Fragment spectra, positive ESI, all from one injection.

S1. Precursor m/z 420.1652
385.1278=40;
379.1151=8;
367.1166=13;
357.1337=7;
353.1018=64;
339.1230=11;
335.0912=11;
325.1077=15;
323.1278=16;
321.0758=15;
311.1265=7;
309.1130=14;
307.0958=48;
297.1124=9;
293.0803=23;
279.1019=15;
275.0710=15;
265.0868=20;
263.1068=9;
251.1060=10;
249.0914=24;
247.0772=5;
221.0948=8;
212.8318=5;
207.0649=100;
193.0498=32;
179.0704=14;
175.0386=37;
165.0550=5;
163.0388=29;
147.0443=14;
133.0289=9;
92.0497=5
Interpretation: Ion C21H26NO8+, likely [M+NH4]+ of C21H22O8; structure open. Estimated probability 0.99. RT 275 s.
Peak formulas, by exact mass: m/z 133.0289 C8H5O2+; m/z 147.0443 C9H7O2+; m/z 163.0388 C9H7O3+; m/z 165.0550 C9H9O3+; m/z 175.0386 C10H7O3+; m/z 179.0704 C10H11O3+; m/z 193.0498 C10H9O4+; m/z 207.0649 C11H11O4+; m/z 251.1060 C17H15O2+; m/z 263.1068 C18H15O2+; m/z 275.0710 C18H11O3+; m/z 279.1019 C18H15O3+; m/z 293.0803 C18H13O4+; m/z 297.1124 C18H17O4+; m/z 307.0958 C19H15O4+; m/z 309.1130 C19H17O4+; m/z 321.0758 C19H13O5+ loss of C2H13NO3; m/z 323.1278 C20H19O4+ loss of CH7NO4; m/z 325.1077 C19H17O5+ loss of C2H9NO3; m/z 335.0912 C20H15O5+ loss of CH11NO3; m/z 339.1230 C20H19O5+ loss of CH7NO3; m/z 353.1018 C20H17O6+ loss of CH9NO2; m/z 357.1337 C20H21O6+ loss of CH5NO2; m/z 385.1278 C21H21O7+ loss of H2O + NH3

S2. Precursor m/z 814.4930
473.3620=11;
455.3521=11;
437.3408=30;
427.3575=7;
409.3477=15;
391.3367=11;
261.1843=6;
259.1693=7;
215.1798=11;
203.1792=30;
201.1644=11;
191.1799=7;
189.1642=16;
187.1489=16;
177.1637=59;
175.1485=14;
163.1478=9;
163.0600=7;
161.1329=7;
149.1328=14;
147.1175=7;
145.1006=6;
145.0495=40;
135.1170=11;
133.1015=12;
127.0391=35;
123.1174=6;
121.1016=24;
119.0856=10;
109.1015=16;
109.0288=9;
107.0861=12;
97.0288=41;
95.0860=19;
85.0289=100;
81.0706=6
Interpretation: Ion C42H72NO14+, likely [M+NH4]+ of C42H68O14; structure open. Estimated probability 0.99. RT 275 s.
Peak formulas, by exact mass: m/z 81.0706 C6H9+; m/z 85.0289 C4H5O2+; m/z 95.0860 C7H11+; m/z 97.0288 C5H5O2+; m/z 107.0861 C8H11+; m/z 109.0288 C6H5O2+; m/z 109.1015 C8H13+; m/z 119.0856 C9H11+; m/z 121.1016 C9H13+; m/z 123.1174 C9H15+; m/z 127.0391 C6H7O3+; m/z 133.1015 C10H13+; m/z 135.1170 C10H15+; m/z 145.0495 C6H9O4+; m/z 145.1006 C11H13+; m/z 147.1175 C11H15+; m/z 149.1328 C11H17+; m/z 161.1329 C12H17+; m/z 163.0600 C6H11O5+; m/z 163.1478 C12H19+; m/z 175.1485 C13H19+; m/z 177.1637 C13H21+; m/z 187.1489 C14H19+; m/z 189.1642 C14H21+; m/z 191.1799 C14H23+; m/z 201.1644 C15H21+; m/z 203.1792 C15H23+; m/z 215.1798 C16H23+; m/z 259.1693 C17H23O2+; m/z 261.1843 C17H25O2+; m/z 391.3367 C29H43+; m/z 409.3477 C29H45O+; m/z 427.3575 C29H47O2+; m/z 437.3408 C30H45O2+; m/z 455.3521 C30H47O3+; m/z 473.3620 C30H49O4+
Ranked candidates for C42H68O14 [M+NH4]+: CC1(C)CCC2(C(=O)OC3OC(CO)C(OC4OC(CO)C(O)C(O)C4O)C(O)C3O)C(O)CC3(C)C(=CCC4C5(C)CCC(O)C(C)(C)C5CCC43C)C2C1 0.06; CC1(C)CCC2(C(=O)O)CCC3(C)C(=CCC4C5(C)CCC(OC6OC(CO)C(O)C(O)C6OC6OC(CO)C(O)C(O)C6O)C(C)(CO)C5CCC43C)C2C1 0.05; something else 0.89

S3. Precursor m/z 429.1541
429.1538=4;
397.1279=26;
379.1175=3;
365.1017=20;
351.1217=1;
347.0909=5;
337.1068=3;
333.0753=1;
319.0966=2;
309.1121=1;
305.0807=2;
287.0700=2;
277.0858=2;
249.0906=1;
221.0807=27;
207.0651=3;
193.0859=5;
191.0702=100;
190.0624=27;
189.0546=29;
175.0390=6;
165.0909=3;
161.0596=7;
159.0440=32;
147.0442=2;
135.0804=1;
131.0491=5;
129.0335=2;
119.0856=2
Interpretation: Ion C23H25O8+, likely [M+H]+ of C23H24O8; structure open. Estimated probability 0.88. RT 287 s.
Peak formulas, by exact mass: m/z 131.0491 C9H7O+; m/z 159.0440 C10H7O2+; m/z 161.0596 C10H9O2+; m/z 175.0390 C10H7O3+; m/z 189.0546 C11H9O3+; m/z 190.0624 C11H10O3+•; m/z 191.0702 C11H11O3+; m/z 193.0859 C11H13O3+; m/z 221.0807 C12H13O4+; m/z 347.0909 C21H15O5+ loss of C2H10O3; m/z 365.1017 C21H17O6+ loss of C2H8O2; m/z 397.1279 C22H21O7+ loss of CH4O; m/z 429.1538 precursor
Ranked candidates for C23H24O8 [M+H]+: COC(=O)C=Cc1ccc(OCOc2ccc(C=CC(=O)OC)cc2OC)c(OC)c1 0.18; COC(=O)C=Cc1cc(OC)c2c(c1)C(C(=O)OC)C(c1ccc(OC)c(OC)c1)O2 0.07; something else 0.75

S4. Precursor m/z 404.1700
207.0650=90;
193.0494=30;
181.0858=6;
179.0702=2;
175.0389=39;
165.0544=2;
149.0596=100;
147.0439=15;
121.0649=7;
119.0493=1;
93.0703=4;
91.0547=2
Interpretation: Ion formula C21H26NO7+; adduct and structure open. Estimated probability 0.99. RT 300 s.
Peak formulas, by exact mass: m/z 93.0703 C7H9+; m/z 121.0649 C8H9O+; m/z 147.0439 C9H7O2+; m/z 149.0596 C9H9O2+; m/z 175.0389 C10H7O3+; m/z 181.0858 C10H13O3+; m/z 193.0494 C10H9O4+; m/z 207.0650 C11H11O4+

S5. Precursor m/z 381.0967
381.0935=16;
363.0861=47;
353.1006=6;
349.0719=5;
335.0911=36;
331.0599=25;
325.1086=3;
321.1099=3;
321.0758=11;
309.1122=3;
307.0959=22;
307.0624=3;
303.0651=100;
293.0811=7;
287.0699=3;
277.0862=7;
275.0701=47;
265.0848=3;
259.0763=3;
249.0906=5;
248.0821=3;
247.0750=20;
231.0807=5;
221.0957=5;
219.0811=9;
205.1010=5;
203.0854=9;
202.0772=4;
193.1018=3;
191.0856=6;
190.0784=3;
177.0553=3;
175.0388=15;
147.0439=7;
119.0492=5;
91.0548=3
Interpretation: Ion formula C21H17O7+; adduct and structure open. Estimated probability 0.99. RT 290 s.
Peak formulas, by exact mass: m/z 119.0492 C8H7O+; m/z 147.0439 C9H7O2+; m/z 175.0388 C10H7O3+; m/z 191.0856 C15H11+; m/z 203.0854 C16H11+; m/z 205.1010 C16H13+; m/z 219.0811 C16H11O+; m/z 221.0957 C16H13O+; m/z 231.0807 C17H11O+; m/z 247.0750 C17H11O2+; m/z 249.0906 C17H13O2+; m/z 275.0701 C18H11O3+; m/z 277.0862 C18H13O3+; m/z 293.0811 C18H13O4+ loss of C3H4O3; m/z 303.0651 C19H11O4+ loss of C2H6O3; m/z 307.0959 C19H15O4+ loss of C2H2O3; m/z 321.0758 C19H13O5+ loss of C2H4O2; m/z 331.0599 C20H11O5+ loss of CH6O2; m/z 335.0911 C20H15O5+ loss of CH2O2; m/z 349.0719 C20H13O6+ loss of CH4O; m/z 363.0861 C21H15O6+ loss of H2O; m/z 381.0935 precursor

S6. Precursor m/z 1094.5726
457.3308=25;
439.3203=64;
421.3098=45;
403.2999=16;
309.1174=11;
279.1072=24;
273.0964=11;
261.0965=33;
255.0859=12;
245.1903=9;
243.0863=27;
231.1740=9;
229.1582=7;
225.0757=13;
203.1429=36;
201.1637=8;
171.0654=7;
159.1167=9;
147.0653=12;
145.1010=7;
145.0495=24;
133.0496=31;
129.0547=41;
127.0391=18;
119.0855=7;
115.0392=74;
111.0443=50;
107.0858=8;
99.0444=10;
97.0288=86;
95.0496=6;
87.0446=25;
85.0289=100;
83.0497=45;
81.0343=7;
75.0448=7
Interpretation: Ion C52H88NO23+, likely [M+NH4]+ of C52H84O23; structure open. Estimated probability 0.97. RT 272 s.
Peak formulas, by exact mass: m/z 75.0448 C3H7O2+; m/z 81.0343 C5H5O+; m/z 83.0497 C5H7O+; m/z 85.0289 C4H5O2+; m/z 87.0446 C4H7O2+; m/z 95.0496 C6H7O+; m/z 97.0288 C5H5O2+; m/z 99.0444 C5H7O2+; m/z 107.0858 C8H11+; m/z 111.0443 C6H7O2+; m/z 115.0392 C5H7O3+; m/z 119.0855 C9H11+; m/z 127.0391 C6H7O3+; m/z 129.0547 C6H9O3+; m/z 133.0496 C5H9O4+; m/z 145.0495 C6H9O4+; m/z 145.1010 C11H13+; m/z 147.0653 C6H11O4+; m/z 159.1167 C12H15+; m/z 171.0654 C8H11O4+; m/z 201.1637 C15H21+; m/z 203.1429 C14H19O+; m/z 225.0757 C11H13O5+; m/z 229.1582 C16H21O+; m/z 231.1740 C16H23O+; m/z 243.0863 C11H15O6+; m/z 245.1903 C17H25O+; m/z 255.0859 C12H15O6+; m/z 261.0965 C11H17O7+; m/z 273.0964 C12H17O7+; m/z 279.1072 C11H19O8+; m/z 309.1174 C12H21O9+; m/z 403.2999 C29H39O+; m/z 421.3098 C29H41O2+; m/z 439.3203 C29H43O3+; m/z 457.3308 C29H45O4+

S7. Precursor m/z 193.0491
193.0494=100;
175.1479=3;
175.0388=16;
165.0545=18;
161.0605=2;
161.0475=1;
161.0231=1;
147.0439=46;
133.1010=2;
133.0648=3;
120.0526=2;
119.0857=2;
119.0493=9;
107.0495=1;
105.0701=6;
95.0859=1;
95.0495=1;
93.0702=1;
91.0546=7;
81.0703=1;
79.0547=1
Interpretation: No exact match. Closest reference: Caffeic acid, O=C(O)C=Cc1ccc(O)c(O)c1 ([M+H-H2O]+ 163.0390), shifted by +30.0106 (+CH2O). (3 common, 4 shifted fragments) Ion formula C10H9O4+. Treat the relationship as a lead only. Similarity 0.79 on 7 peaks. RT 281 s.
Peak formulas, by exact mass: m/z 79.0547 C6H7+; m/z 91.0546 C7H7+; m/z 95.0495 C6H7O+ loss of C4H2O3; m/z 107.0495 C7H7O+ loss of C3H2O3; m/z 119.0493 C8H7O+ loss of C2H2O3; m/z 147.0439 C9H7O2+ loss of CH2O2; m/z 165.0545 C9H9O3+ loss of CO; m/z 175.0388 C10H7O3+ loss of H2O; m/z 193.0494 precursor

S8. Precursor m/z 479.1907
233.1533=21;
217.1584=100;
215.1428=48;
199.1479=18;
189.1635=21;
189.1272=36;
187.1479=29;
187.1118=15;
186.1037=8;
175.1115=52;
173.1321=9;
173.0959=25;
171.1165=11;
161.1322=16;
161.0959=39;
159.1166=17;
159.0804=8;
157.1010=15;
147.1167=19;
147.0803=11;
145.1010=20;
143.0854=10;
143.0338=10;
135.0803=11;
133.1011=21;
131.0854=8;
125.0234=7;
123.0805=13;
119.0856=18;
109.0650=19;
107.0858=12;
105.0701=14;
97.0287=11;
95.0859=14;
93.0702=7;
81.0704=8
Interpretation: Ion formula probably C24H31O10+. Another ion of the same compound would help confirm this. Estimated probability 0.52. RT 262 s.
Peak formulas, by exact mass: m/z 81.0704 C6H9+; m/z 93.0702 C7H9+; m/z 95.0859 C7H11+; m/z 97.0287 C5H5O2+; m/z 105.0701 C8H9+; m/z 107.0858 C8H11+; m/z 109.0650 C7H9O+; m/z 119.0856 C9H11+; m/z 123.0805 C8H11O+; m/z 125.0234 C6H5O3+; m/z 131.0854 C10H11+; m/z 133.1011 C10H13+; m/z 135.0803 C9H11O+; m/z 143.0338 C6H7O4+; m/z 143.0854 C11H11+; m/z 145.1010 C11H13+; m/z 147.0803 C10H11O+; m/z 147.1167 C11H15+; m/z 157.1010 C12H13+; m/z 159.0804 C11H11O+; m/z 159.1166 C12H15+; m/z 161.0959 C11H13O+; m/z 161.1322 C12H17+; m/z 171.1165 C13H15+; m/z 173.0959 C12H13O+; m/z 173.1321 C13H17+; m/z 175.1115 C12H15O+; m/z 187.1118 C13H15O+; m/z 187.1479 C14H19+; m/z 189.1272 C13H17O+; m/z 189.1635 C14H21+; m/z 199.1479 C15H19+; m/z 215.1428 C15H19O+; m/z 217.1584 C15H21O+; m/z 233.1533 C15H21O2+

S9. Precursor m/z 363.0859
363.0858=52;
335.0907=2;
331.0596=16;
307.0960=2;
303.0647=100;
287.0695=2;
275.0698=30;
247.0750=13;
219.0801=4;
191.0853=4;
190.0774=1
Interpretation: Ion formula probably C21H15O6+. Estimated probability 0.81. Possibly an in-source product of S5. RT 291 s.
Peak formulas, by exact mass: m/z 247.0750 C17H11O2+; m/z 275.0698 C18H11O3+ loss of C3H4O3; m/z 303.0647 C19H11O4+ loss of C2H4O2; m/z 331.0596 C20H11O5+ loss of CH4O; m/z 363.0858 precursor

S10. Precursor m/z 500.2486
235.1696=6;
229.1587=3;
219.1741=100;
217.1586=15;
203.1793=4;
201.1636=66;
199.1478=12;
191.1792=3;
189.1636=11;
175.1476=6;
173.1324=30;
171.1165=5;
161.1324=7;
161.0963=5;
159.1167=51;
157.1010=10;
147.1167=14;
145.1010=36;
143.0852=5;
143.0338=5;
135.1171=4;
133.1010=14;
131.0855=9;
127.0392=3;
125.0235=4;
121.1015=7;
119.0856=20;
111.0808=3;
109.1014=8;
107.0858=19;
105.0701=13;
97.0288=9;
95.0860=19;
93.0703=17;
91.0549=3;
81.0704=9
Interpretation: Ion C24H38NO10+, likely [M+NH4]+ of C24H34O10; structure open. Likely class: Prenol lipids. Estimated probability 0.99. RT 266 s.
Peak formulas, by exact mass: m/z 81.0704 C6H9+; m/z 93.0703 C7H9+; m/z 95.0860 C7H11+; m/z 97.0288 C5H5O2+; m/z 105.0701 C8H9+; m/z 107.0858 C8H11+; m/z 109.1014 C8H13+; m/z 119.0856 C9H11+; m/z 121.1015 C9H13+; m/z 131.0855 C10H11+; m/z 133.1010 C10H13+; m/z 143.0338 C6H7O4+; m/z 143.0852 C11H11+; m/z 145.1010 C11H13+; m/z 147.1167 C11H15+; m/z 157.1010 C12H13+; m/z 159.1167 C12H15+; m/z 161.0963 C11H13O+; m/z 161.1324 C12H17+; m/z 171.1165 C13H15+; m/z 173.1324 C13H17+; m/z 175.1476 C13H19+; m/z 189.1636 C14H21+; m/z 199.1478 C15H19+; m/z 201.1636 C15H21+; m/z 203.1793 C15H23+; m/z 217.1586 C15H21O+; m/z 219.1741 C15H23O+; m/z 235.1696 C15H23O2+

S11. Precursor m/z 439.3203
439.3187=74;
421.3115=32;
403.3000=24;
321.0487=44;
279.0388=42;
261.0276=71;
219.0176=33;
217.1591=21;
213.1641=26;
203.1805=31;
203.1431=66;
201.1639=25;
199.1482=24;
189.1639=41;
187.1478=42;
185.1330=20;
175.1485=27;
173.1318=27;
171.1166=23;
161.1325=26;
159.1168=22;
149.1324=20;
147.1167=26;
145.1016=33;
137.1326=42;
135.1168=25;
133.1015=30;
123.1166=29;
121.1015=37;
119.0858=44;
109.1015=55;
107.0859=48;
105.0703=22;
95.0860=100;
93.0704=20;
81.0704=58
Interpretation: Ion formula C29H43O3+; adduct and structure open. Estimated probability 0.97. May be an in-source fragment of S6. RT 274 s.
Peak formulas, by exact mass: m/z 81.0704 C6H9+; m/z 93.0704 C7H9+; m/z 95.0860 C7H11+; m/z 105.0703 C8H9+; m/z 107.0859 C8H11+; m/z 109.1015 C8H13+; m/z 119.0858 C9H11+; m/z 121.1015 C9H13+; m/z 123.1166 C9H15+; m/z 133.1015 C10H13+; m/z 135.1168 C10H15+; m/z 137.1326 C10H17+; m/z 145.1016 C11H13+; m/z 147.1167 C11H15+; m/z 149.1324 C11H17+; m/z 159.1168 C12H15+; m/z 161.1325 C12H17+; m/z 171.1166 C13H15+; m/z 173.1318 C13H17+; m/z 175.1485 C13H19+; m/z 185.1330 C14H17+; m/z 187.1478 C14H19+; m/z 189.1639 C14H21+; m/z 199.1482 C15H19+; m/z 201.1639 C15H21+; m/z 203.1431 C14H19O+; m/z 203.1805 C15H23+; m/z 213.1641 C16H21+; m/z 217.1591 C15H21O+; m/z 403.3000 C29H39O+ loss of 2 H2O; m/z 421.3115 C29H41O2+ loss of H2O; m/z 439.3187 precursor

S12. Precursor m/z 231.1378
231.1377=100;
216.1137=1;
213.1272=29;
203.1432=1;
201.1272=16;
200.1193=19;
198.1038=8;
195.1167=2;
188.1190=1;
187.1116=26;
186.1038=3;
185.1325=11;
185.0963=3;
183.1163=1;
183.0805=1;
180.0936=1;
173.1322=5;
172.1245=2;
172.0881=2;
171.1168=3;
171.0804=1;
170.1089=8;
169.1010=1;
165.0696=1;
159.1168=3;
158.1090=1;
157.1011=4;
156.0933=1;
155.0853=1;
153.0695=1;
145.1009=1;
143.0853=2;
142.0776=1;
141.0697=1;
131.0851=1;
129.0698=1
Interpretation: Ion formula C15H19O2+; adduct and structure open. Estimated probability 1.00. RT 273 s.
Peak formulas, by exact mass: m/z 143.0853 C11H11+ loss of C4H8O2; m/z 155.0853 C12H11+ loss of C3H8O2; m/z 157.1011 C12H13+ loss of C3H6O2; m/z 159.1168 C12H15+ loss of C3H4O2; m/z 165.0696 C13H9+ loss of C2H10O2; m/z 169.1010 C13H13+ loss of C2H6O2; m/z 170.1089 C13H14+•; m/z 171.1168 C13H15+ loss of C2H4O2; m/z 173.1322 C13H17+ loss of C2H2O2; m/z 183.0805 C13H11O+ loss of C2H8O; m/z 185.0963 C13H13O+ loss of C2H6O; m/z 185.1325 C14H17+ loss of CH2O2; m/z 186.1038 C13H14O+•; m/z 187.1116 C13H15O+ loss of C2H4O; m/z 195.1167 C15H15+ loss of 2 H2O; m/z 198.1038 C14H14O+•; m/z 200.1193 C14H16O+•; m/z 201.1272 C14H17O+ loss of CH2O; m/z 213.1272 C15H17O+ loss of H2O; m/z 231.1377 precursor

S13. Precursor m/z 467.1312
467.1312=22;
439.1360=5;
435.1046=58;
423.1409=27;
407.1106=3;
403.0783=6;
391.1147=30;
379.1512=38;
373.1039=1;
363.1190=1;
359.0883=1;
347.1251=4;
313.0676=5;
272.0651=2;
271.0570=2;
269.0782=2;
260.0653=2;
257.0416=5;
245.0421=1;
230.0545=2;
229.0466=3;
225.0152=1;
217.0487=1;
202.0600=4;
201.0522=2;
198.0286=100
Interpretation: Ion C23H24NaO9+, likely [M+Na]+ of C23H24O9; structure open. Estimated probability 0.95. RT 291 s.
Peak formulas, by exact mass: m/z 198.0286 C10H7NaO3+•; m/z 257.0416 C12H10NaO5+; m/z 313.0676 C15H14NaO6+; m/z 347.1251 C20H20NaO4+; m/z 379.1512 C21H24NaO5+ loss of C2O4; m/z 391.1147 C21H20NaO6+ loss of C2H4O3; m/z 423.1409 C22H24NaO7+ loss of CO2; m/z 435.1046 C22H20NaO8+ loss of CH4O; m/z 439.1360 C22H24NaO8+ loss of CO; m/z 467.1312 precursor

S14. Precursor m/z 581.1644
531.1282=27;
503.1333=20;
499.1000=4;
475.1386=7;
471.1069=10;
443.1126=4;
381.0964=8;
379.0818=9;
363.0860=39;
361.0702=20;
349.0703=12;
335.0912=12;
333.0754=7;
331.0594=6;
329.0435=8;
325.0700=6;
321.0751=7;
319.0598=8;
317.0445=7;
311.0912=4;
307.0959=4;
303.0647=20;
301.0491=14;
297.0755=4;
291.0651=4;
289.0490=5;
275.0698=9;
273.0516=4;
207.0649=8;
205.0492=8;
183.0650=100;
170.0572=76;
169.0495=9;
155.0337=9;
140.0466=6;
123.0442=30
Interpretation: Ion C30H29O12+, likely [M+H]+ of C30H28O12; structure open. Estimated probability 0.90. RT 267 s.
Peak formulas, by exact mass: m/z 123.0442 C7H7O2+; m/z 155.0337 C7H7O4+; m/z 169.0495 C8H9O4+; m/z 170.0572 C8H10O4+•; m/z 183.0650 C9H11O4+; m/z 205.0492 C11H9O4+; m/z 207.0649 C11H11O4+; m/z 275.0698 C18H11O3+; m/z 291.0651 C18H11O4+; m/z 303.0647 C19H11O4+; m/z 319.0598 C19H11O5+; m/z 321.0751 C19H13O5+; m/z 325.0700 C18H13O6+; m/z 331.0594 C20H11O5+; m/z 333.0754 C20H13O5+; m/z 335.0912 C20H15O5+; m/z 349.0703 C20H13O6+; m/z 361.0702 C21H13O6+; m/z 363.0860 C21H15O6+; m/z 379.0818 C21H15O7+; m/z 381.0964 C21H17O7+; m/z 471.1069 C27H19O8+; m/z 475.1386 C27H23O8+; m/z 503.1333 C28H23O9+ loss of C2H6O3; m/z 531.1282 C29H23O10+ loss of CH6O2

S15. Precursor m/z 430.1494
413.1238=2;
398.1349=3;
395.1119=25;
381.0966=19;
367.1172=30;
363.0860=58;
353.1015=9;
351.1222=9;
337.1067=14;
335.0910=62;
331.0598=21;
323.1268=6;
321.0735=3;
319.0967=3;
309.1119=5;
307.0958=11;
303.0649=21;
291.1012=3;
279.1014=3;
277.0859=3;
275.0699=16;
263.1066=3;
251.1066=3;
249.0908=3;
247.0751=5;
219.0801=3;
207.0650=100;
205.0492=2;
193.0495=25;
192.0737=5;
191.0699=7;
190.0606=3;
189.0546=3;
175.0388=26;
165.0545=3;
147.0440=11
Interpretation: Ion formula C22H24NO8+; adduct and structure open. Estimated probability 0.95. RT 294 s.
Peak formulas, by exact mass: m/z 147.0440 C9H7O2+; m/z 175.0388 C10H7O3+; m/z 191.0699 C11H11O3+; m/z 193.0495 C10H9O4+; m/z 207.0650 C11H11O4+; m/z 247.0751 C17H11O2+; m/z 303.0649 C19H11O4+; m/z 307.0958 C19H15O4+; m/z 309.1119 C19H17O4+; m/z 331.0598 C20H11O5+ loss of C2H13NO3; m/z 335.0910 C20H15O5+ loss of C2H9NO3; m/z 337.1067 C20H17O5+ loss of C2H7NO3; m/z 351.1222 C21H19O5+ loss of CH5NO3; m/z 353.1015 C20H17O6+ loss of C2H7NO2; m/z 363.0860 C21H15O6+ loss of CH9NO2; m/z 367.1172 C21H19O6+ loss of CH5NO2; m/z 381.0966 C21H17O7+ loss of CH7NO; m/z 395.1119 C22H19O7+ loss of H2O + NH3

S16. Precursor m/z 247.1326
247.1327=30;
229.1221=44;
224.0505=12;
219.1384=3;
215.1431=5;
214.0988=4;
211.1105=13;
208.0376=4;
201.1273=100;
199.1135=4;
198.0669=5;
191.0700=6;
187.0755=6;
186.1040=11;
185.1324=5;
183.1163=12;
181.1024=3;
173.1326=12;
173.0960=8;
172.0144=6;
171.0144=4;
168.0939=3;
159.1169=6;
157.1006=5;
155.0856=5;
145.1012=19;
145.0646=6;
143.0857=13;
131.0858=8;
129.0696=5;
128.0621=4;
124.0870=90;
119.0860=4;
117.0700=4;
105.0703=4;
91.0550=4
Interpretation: Ion formula C15H19O3+; adduct and structure open. Estimated probability 1.00. RT 281 s.
Peak formulas, by exact mass: m/z 117.0700 C9H9+; m/z 119.0860 C9H11+; m/z 129.0696 C10H9+; m/z 131.0858 C10H11+; m/z 143.0857 C11H11+; m/z 145.0646 C10H9O+; m/z 145.1012 C11H13+; m/z 155.0856 C12H11+ loss of C3H8O3; m/z 157.1006 C12H13+ loss of C3H6O3; m/z 159.1169 C12H15+ loss of C3H4O3; m/z 173.0960 C12H13O+ loss of C3H6O2; m/z 173.1326 C13H17+ loss of C2H2O3; m/z 183.1163 C14H15+ loss of CH2O2 + H2O; m/z 185.1324 C14H17+ loss of CH2O3; m/z 186.1040 C13H14O+•; m/z 187.0755 C12H11O2+ loss of C3H8O; m/z 191.0700 C11H11O3+ loss of C4H8; m/z 201.1273 C14H17O+ loss of CH2O2; m/z 229.1221 C15H17O2+ loss of H2O; m/z 247.1327 precursor

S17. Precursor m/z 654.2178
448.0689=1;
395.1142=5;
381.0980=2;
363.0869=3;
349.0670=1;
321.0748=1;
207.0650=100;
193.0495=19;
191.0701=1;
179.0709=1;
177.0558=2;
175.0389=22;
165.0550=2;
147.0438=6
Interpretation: Ion C33H36NO13+, likely [M+NH4]+ of C33H32O13; structure open. Estimated probability 0.93. RT 297 s.
Peak formulas, by exact mass: m/z 147.0438 C9H7O2+; m/z 175.0389 C10H7O3+; m/z 193.0495 C10H9O4+; m/z 207.0650 C11H11O4+; m/z 395.1142 C22H19O7+

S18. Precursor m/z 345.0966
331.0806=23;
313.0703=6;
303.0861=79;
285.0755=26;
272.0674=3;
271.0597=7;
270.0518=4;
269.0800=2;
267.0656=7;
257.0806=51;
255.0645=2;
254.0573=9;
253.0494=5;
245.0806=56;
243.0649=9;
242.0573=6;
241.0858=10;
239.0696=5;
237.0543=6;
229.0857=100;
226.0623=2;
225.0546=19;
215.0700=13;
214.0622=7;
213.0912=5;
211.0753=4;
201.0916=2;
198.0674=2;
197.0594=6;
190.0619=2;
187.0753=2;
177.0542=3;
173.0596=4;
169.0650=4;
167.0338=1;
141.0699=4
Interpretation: Ion C18H17O7+, likely [M+H]+ of C18H16O7; structure open. Estimated probability 0.90. RT 296 s.
Peak formulas, by exact mass: m/z 173.0596 C11H9O2+; m/z 197.0594 C13H9O2+; m/z 211.0753 C14H11O2+; m/z 213.0912 C14H13O2+; m/z 215.0700 C13H11O3+; m/z 225.0546 C14H9O3+; m/z 229.0857 C14H13O3+; m/z 237.0543 C15H9O3+; m/z 239.0696 C15H11O3+; m/z 241.0858 C15H13O3+; m/z 243.0649 C14H11O4+; m/z 245.0806 C14H13O4+; m/z 253.0494 C15H9O4+ loss of C3H8O3; m/z 257.0806 C15H13O4+ loss of C3H4O3; m/z 267.0656 C16H11O4+ loss of C2H6O3; m/z 271.0597 C15H11O5+ loss of C3H6O2; m/z 285.0755 C16H13O5+ loss of C2H4O2; m/z 303.0861 C16H15O6+ loss of C2H2O; m/z 313.0703 C17H13O6+ loss of CH4O; m/z 331.0806 C17H15O7+ loss of CH2
Ranked candidates for C18H16O7 [M+H]+: Trypacidin, COC(=O)C1=CC(=O)C=C(OC)C12Oc1cc(C)cc(OC)c1C2=O 0.10; COC(=O)C12Oc3cc(C)cc(O)c3C(=O)C1=CC=CC2OC(C)=O 0.05; COC(=O)c1c(O)cc2c(c1C)Oc1cc(OC)cc(C)c1C(=O)O2 (in silico) 0.03; something else 0.82

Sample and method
Organism: Stachytarpheta cayennensis
Acquired on: Q Exactive
Extract: methanol-water (4:1)
Latitude and longitude as deposited: 21.62 N, 158.02 W
Material: plant
Method: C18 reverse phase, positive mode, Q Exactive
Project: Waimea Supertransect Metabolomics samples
